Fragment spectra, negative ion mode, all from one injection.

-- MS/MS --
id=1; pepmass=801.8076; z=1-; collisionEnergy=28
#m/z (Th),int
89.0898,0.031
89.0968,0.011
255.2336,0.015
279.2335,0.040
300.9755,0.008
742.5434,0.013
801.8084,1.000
No confident match or formula. It comes off at 576 s.

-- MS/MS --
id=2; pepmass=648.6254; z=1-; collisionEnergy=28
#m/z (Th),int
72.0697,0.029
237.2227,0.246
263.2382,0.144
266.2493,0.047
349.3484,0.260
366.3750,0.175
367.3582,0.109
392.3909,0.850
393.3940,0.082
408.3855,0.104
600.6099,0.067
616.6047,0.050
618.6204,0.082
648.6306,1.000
Unknown. It comes off at 576 s.

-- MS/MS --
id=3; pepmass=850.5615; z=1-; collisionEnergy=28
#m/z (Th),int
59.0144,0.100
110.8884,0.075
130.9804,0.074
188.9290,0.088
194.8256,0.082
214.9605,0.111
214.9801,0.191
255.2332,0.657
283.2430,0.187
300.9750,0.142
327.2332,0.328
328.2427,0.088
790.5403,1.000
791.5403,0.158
[M+HCOO]- of PC 16:0_22:6, C46H80NO8P (rule-based lipid annotation). Double-bond positions are not determined. It comes off at 586 s.
Fragment ions: 59.0144 = C2H3O2- | 214.9605 = C3H4O9P- | 255.2332 = C16H31O2- | 283.2430 = C21H31- | 300.9750 = C10H6O9P- | 327.2332 = C22H31O2- | 790.5403 = C45H77NO8P- loss of C2H4O2

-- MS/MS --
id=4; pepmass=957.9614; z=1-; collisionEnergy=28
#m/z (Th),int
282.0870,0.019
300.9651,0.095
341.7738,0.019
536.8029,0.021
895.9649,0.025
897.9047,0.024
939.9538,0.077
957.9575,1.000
No annotation. It comes off at 595 s.

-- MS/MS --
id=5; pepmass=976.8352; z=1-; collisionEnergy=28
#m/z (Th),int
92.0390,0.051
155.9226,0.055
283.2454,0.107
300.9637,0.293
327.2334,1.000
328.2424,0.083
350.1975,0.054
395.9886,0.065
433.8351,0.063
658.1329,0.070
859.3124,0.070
Unknown. It comes off at 596 s.

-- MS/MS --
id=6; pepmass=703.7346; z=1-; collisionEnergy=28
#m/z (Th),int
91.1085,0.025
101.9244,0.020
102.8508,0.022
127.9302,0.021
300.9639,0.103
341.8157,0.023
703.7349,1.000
Unassigned. It comes off at 601 s.

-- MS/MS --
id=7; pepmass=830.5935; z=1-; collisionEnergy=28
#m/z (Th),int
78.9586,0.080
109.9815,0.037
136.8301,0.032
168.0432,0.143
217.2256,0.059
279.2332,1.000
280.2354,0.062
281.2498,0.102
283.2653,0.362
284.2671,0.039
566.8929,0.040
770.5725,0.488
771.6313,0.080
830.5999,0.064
Head-group and chain ions give phosphatidylcholine: PC 18:0_18:2, C44H84NO8P, [M+HCOO]-. Chain lengths come from the fragments; sn-positions and double-bond positions are open. It comes off at 626 s.
Fragment ions: 78.9586 = O3P- | 168.0432 = C4H11NO4P- | 279.2332 = C18H31O2- | 281.2498 = C18H33O2- | 283.2653 = C18H35O2- | 770.5725 = C43H81NO8P- loss of C2H4O2 | 830.5999 = C45H85NO10P- (precursor)

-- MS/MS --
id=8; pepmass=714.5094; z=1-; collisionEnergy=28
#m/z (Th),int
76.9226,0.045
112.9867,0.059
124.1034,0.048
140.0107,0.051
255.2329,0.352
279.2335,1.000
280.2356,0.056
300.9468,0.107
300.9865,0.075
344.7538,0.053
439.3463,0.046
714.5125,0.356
PE 16:0_18:2, C39H74NO8P, [M-H]-; phosphatidylethanolamine by its class-specific fragments. Double-bond positions are not determined. It comes off at 628 s.
Fragment ions: 255.2329 = C16H31O2- | 279.2335 = C18H31O2- | 714.5125 = C39H73NO8P- (precursor)

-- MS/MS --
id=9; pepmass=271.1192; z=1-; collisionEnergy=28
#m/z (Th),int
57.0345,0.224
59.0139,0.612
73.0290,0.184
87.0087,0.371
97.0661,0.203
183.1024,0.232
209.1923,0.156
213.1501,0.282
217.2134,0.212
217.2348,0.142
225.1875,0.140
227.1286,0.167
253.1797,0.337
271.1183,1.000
Composition C13H19O6-; not identified further. Confidence 0.98. It comes off at 632 s.
Fragment ions: 57.0345 = C3H5O- | 59.0139 = C2H3O2- | 73.0290 = C3H5O2- loss of C10H14O4 | 87.0087 = C3H3O3- loss of C10H16O3 | 97.0661 = C6H9O- loss of C7H10O5 | 183.1024 = C10H15O3- loss of C3H4O3 | 227.1286 = C12H19O4- loss of CO2 | 271.1183 = C13H19O6- (precursor)

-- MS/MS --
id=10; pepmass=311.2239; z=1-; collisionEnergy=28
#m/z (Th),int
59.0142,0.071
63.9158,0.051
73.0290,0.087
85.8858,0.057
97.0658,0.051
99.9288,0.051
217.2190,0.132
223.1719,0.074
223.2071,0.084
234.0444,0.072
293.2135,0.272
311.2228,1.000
Composition C18H31O4-; not identified further. Confidence 0.97. It comes off at 651 s.
Fragment ions: 59.0142 = C2H3O2- | 73.0290 = C3H5O2- | 97.0658 = C6H9O- | 223.2071 = C15H27O- loss of C3H4O3 | 293.2135 = C18H29O3- loss of H2O | 311.2228 = C18H31O4- (precursor)

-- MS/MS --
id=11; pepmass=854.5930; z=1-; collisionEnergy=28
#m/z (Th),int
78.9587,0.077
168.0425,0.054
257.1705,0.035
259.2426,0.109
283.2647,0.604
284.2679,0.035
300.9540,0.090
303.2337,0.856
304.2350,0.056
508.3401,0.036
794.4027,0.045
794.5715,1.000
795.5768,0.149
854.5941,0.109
Head-group and chain ions give phosphatidylcholine: PC 18:0_20:4, C46H84NO8P, [M+HCOO]-. It comes off at 662 s.
Fragment ions: 78.9587 = O3P- | 168.0425 = C4H11NO4P- | 259.2426 = C19H31- | 283.2647 = C18H35O2- | 303.2337 = C20H31O2- | 794.5715 = C45H81NO8P- loss of C2H4O2 | 854.5941 = C47H85NO10P- (precursor)

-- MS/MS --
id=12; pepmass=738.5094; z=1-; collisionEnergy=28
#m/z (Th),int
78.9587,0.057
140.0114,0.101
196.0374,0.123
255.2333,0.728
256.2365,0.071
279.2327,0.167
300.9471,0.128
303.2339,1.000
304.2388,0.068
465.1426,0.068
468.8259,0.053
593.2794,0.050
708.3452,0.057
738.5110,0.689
[M-H]- of PE 16:0_20:4, C41H74NO8P (rule-based lipid annotation). It comes off at 662 s.
Fragment ions: 78.9587 = O3P- | 140.0114 = C2H7NO4P- | 196.0374 = C5H11NO5P- | 255.2333 = C16H31O2- | 279.2327 = C18H31O2- | 303.2339 = C20H31O2- | 738.5110 = C41H73NO8P- (precursor)

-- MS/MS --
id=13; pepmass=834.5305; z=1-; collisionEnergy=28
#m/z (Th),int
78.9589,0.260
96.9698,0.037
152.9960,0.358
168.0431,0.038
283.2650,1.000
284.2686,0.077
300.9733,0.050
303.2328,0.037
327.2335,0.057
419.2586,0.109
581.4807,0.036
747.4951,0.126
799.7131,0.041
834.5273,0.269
[M-H]- of PS 18:0_22:6, C46H78NO10P (rule-based lipid annotation). Double-bond positions are not determined. It comes off at 662 s.
Fragment ions: 78.9589 = O3P- | 152.9960 = C3H6O5P- | 283.2650 = C18H35O2- | 327.2335 = C22H31O2- | 834.5273 = C46H77NO10P- (precursor)

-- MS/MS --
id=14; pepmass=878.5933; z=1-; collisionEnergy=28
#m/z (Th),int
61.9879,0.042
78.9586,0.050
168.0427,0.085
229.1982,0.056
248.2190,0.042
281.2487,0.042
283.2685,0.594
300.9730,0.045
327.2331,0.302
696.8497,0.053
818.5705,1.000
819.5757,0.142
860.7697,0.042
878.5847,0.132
Likely formula C48H84NO8P ([M+HCOO]-, ion C49H85NO10P-). Class: Glycerophospholipids. Confidence 0.98. It comes off at 666 s.
Fragment ions: 78.9586 = O3P- | 168.0427 = C4H11NO4P- | 281.2487 = C18H33O2- | 327.2331 = C22H31O2- | 818.5705 = C47H81NO8P- loss of C2H4O2 | 878.5847 = C49H85NO10P- (precursor)

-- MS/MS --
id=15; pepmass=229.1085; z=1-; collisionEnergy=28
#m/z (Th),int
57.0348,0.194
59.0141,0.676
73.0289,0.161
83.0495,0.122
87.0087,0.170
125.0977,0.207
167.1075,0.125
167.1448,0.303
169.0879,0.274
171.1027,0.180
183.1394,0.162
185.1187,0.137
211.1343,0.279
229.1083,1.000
Composition C11H17O5-; not identified further. Confidence 0.98. It comes off at 670 s.
Fragment ions: 57.0348 = C3H5O- loss of C8H12O4 | 59.0141 = C2H3O2- loss of C9H14O3 | 73.0289 = C3H5O2- loss of C8H12O3 | 83.0495 = C5H7O- loss of C6H10O4 | 87.0087 = C3H3O3- loss of C8H14O2 | 125.0977 = C8H13O- loss of C3H4O4 | 167.1075 = C10H15O2- loss of CH2O3 | 169.0879 = C9H13O3- loss of C2H4O2 | 171.1027 = C9H15O3- loss of C2H2O2 | 185.1187 = C10H17O3- loss of CO2 | 229.1083 = C11H17O5- (precursor)

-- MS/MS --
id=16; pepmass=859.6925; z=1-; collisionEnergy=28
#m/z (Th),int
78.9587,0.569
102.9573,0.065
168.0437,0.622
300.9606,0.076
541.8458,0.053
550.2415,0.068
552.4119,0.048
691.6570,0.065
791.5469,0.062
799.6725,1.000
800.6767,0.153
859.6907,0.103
[M+HCOO]- of SM 42:1;O2, C47H95N2O6P (rule-based lipid annotation). Sum composition; the individual chains are not resolved. It comes off at 678 s.
Fragment ions: 78.9587 = O3P- | 168.0437 = C4H11NO4P- | 799.6725 = C46H92N2O6P- loss of C2H4O2 | 859.6907 = C48H96N2O8P- (precursor)

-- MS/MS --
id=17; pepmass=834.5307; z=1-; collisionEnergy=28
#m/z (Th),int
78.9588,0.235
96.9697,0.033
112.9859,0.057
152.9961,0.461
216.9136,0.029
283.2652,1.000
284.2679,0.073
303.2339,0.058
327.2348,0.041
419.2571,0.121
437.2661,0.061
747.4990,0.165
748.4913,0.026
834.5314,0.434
Lipid: PS 18:0_22:6 (C46H78NO10P, [M-H]-). Double-bond positions are not determined. It comes off at 735 s.
Fragment ions: 78.9588 = O3P- | 152.9961 = C3H6O5P- | 283.2652 = C18H35O2- | 303.2339 = C20H31O2- | 327.2348 = C22H31O2- | 419.2571 = C21H40O6P- | 747.4990 = C43H72O8P- loss of C3H5NO2 | 834.5314 = C46H77NO10P- (precursor)

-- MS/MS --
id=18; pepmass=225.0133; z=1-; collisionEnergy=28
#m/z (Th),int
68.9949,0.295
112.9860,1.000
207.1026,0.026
Unknown. It comes off at 794 s.

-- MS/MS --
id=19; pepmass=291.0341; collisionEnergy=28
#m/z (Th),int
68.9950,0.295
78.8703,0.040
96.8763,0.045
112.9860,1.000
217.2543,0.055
No annotation. It comes off at 794 s.

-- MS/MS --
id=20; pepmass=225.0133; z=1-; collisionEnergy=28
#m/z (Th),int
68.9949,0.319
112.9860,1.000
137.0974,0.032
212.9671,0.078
No annotation. It comes off at 856 s.

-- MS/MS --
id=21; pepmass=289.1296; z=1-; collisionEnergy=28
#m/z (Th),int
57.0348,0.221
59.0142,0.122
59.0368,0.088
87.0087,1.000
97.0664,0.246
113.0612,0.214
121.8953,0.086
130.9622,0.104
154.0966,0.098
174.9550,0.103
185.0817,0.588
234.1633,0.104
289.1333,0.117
Composition C13H21O7-; not identified further. Confidence 0.97. It comes off at 888 s.
Fragment ions: 57.0348 = C3H5O- | 59.0142 = C2H3O2- | 87.0087 = C3H3O3- | 97.0664 = C6H9O- loss of C7H12O6 | 113.0612 = C6H9O2- loss of C7H12O5 | 185.0817 = C9H13O4- loss of C4H8O3

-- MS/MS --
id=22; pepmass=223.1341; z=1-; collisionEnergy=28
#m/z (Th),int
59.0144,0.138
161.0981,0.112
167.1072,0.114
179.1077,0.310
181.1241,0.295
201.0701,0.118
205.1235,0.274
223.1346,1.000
Composition C13H19O3-; not identified further. Confidence 1.00. It comes off at 890 s.
Fragment ions: 59.0144 = C2H3O2- loss of C11H16O | 161.0981 = C11H13O- loss of C2H6O2 | 167.1072 = C10H15O2- loss of C3H4O | 179.1077 = C11H15O2- loss of C2H4O | 181.1241 = C11H17O2- loss of C2H2O | 205.1235 = C13H17O2- loss of H2O | 223.1346 = C13H19O3- (precursor)

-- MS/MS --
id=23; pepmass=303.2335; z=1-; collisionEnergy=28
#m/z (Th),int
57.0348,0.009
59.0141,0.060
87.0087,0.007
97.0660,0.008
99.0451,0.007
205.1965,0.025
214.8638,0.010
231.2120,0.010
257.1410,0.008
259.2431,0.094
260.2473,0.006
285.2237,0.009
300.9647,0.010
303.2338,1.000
Likely formula C20H32O2 ([M-H]-, ion C20H31O2-). Class: Fatty Acyls. Confidence 0.94. It comes off at 892 s.
Fragment ions: 57.0348 = C3H5O- | 59.0141 = C2H3O2- | 97.0660 = C6H9O- | 99.0451 = C5H7O2- | 205.1965 = C15H25- loss of C5H6O2 | 231.2120 = C17H27- loss of C3H4O2 | 259.2431 = C19H31- loss of CO2 | 285.2237 = C20H29O- loss of H2O | 303.2338 = C20H31O2- (precursor)

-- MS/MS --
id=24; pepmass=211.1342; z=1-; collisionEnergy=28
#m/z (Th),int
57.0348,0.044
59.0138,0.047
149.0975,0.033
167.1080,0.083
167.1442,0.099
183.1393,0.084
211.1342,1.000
Likely formula C12H20O3 ([M-H]-, ion C12H19O3-). Confidence 0.96. It comes off at 900 s.
Fragment ions: 57.0348 = C3H5O- loss of C9H14O2 | 59.0138 = C2H3O2- loss of C10H16O | 149.0975 = C10H13O- loss of C2H6O2 | 167.1080 = C10H15O2- loss of C2H4O | 167.1442 = C11H19O- loss of CO2 | 183.1393 = C11H19O2- loss of CO | 211.1342 = C12H19O3- (precursor)

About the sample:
Species: Mus musculus
MS platform: Thermo Q Exactive HF hybrid Orbitrap
Medium: standard chow diet
Material: liver
Data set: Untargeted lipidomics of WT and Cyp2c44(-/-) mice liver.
